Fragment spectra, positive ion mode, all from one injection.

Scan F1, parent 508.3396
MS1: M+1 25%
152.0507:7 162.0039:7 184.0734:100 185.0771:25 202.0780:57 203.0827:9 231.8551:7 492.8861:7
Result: Ion formula C25H51NO7P+; adduct and structure open. Class: Glycerophospholipids. Confidence 0.90. It comes off at 250 s. Energy setting: 23.
Assigned peaks: 184.0734 C5H15NO4P+

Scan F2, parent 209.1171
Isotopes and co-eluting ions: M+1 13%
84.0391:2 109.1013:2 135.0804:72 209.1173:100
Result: Ion formula C12H17O3+; adduct and structure open. Confidence 0.98. It comes off at 247 s. Energy setting: 23.
Structure candidates for C12H16O3 [M+H]+, most likely first: ethyl 2-(4-methoxyphenyl)propanoate, CCOC(=O)C(C)c1ccc(OC)cc1 (10%); none of these (90%)
Assigned peaks: 135.0804 C9H11O+ loss of C3H6O2; 209.1173 C12H17O3+ (precursor)

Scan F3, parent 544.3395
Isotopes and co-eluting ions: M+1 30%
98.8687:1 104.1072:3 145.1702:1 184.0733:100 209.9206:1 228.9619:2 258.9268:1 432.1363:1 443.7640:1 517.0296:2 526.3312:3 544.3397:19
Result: Level 3: LPC 20:4 | C28H50NO7P | [M+H]+. It comes off at 261 s. Energy setting: 23.
Assigned peaks: 184.0733 C5H15NO4P+; 544.3397 C28H51NO7P+ (precursor)

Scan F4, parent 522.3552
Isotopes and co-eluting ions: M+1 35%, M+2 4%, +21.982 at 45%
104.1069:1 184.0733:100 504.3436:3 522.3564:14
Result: Ion formula C26H53NO7P+; adduct and structure open. Class: Glycerophospholipids. Confidence 1.00. It comes off at 269 s. Energy setting: 23.
Assigned peaks: 184.0733 C5H15NO4P+; 522.3564 C26H53NO7P+ (precursor)

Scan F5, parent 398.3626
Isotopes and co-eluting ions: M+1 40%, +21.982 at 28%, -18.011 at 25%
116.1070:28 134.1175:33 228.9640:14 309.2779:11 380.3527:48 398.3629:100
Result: Likely formula C24H47NO3 ([M+H]+, ion C24H48NO3+). Class: Fatty Acyls. Confidence 0.87. It comes off at 271 s. Energy setting: 23.
Assigned peaks: 116.1070 C6H14NO+; 134.1175 C6H16NO2+; 309.2779 C20H37O2+ loss of C4H11NO; 380.3527 C24H46NO2+ loss of H2O; 398.3629 C24H48NO3+ (precursor)

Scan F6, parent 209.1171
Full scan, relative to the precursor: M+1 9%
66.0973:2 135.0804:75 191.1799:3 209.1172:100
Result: Ion formula C12H17O3+; adduct and structure open. Confidence 0.99. It comes off at 237 s. Energy setting: 23.
Assigned peaks: 135.0804 C9H11O+ loss of C3H6O2; 209.1172 C12H17O3+ (precursor)

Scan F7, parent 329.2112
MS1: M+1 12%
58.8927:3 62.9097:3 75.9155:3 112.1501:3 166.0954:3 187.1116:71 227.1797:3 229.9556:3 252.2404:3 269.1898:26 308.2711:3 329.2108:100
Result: Likely formula C21H28O3 ([M+H]+, ion C21H29O3+). Confidence 0.95. It comes off at 226 s. Energy setting: 23.
Structure candidates for C21H28O3 [M+H]+, most likely first: methyl 7-oxodehydroabietate, COC(=O)C1(C)CCCC2(C)c3ccc(C(C)C)cc3C(=O)CC12 (49%); COC(=O)C1(C)CCCC2(C)c3cc(O)c(C(C)C)cc3C=CC12 (14%); C=C(C)c1cc(O)cc2c1CCC1C(C)(C(=O)OC)CCCC21C (6%); none of these (31%)
Assigned peaks: 187.1116 C13H15O+; 227.1797 C17H23+; 269.1898 C19H25O+ loss of C2H4O2; 329.2108 C21H29O3+ (precursor)

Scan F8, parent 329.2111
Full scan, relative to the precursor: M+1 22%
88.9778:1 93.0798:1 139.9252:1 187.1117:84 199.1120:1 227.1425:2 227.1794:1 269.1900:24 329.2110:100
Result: Ion formula C21H29O3+; adduct and structure open. Class: Prenol lipids. Confidence 1.00. It comes off at 247 s. Energy setting: 23.
Assigned peaks: 187.1117 C13H15O+; 269.1900 C19H25O+ loss of C2H4O2; 329.2110 C21H29O3+ (precursor)

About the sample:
Species: Homo sapiens
Acquired on: Thermo Orbitrap Exploris 240
Study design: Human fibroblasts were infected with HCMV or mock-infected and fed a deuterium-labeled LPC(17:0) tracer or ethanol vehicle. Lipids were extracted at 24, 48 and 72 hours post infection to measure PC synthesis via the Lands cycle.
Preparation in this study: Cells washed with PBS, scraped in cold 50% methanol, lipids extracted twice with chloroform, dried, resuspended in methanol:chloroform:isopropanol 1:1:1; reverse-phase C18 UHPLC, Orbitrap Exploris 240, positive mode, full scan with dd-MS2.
Material: cultured fibroblast cells
Strain: HFF-hTERT fibroblasts
Treatment: HCMV infection (TB40/E-GFP)
Time: 48 hours post infection
Data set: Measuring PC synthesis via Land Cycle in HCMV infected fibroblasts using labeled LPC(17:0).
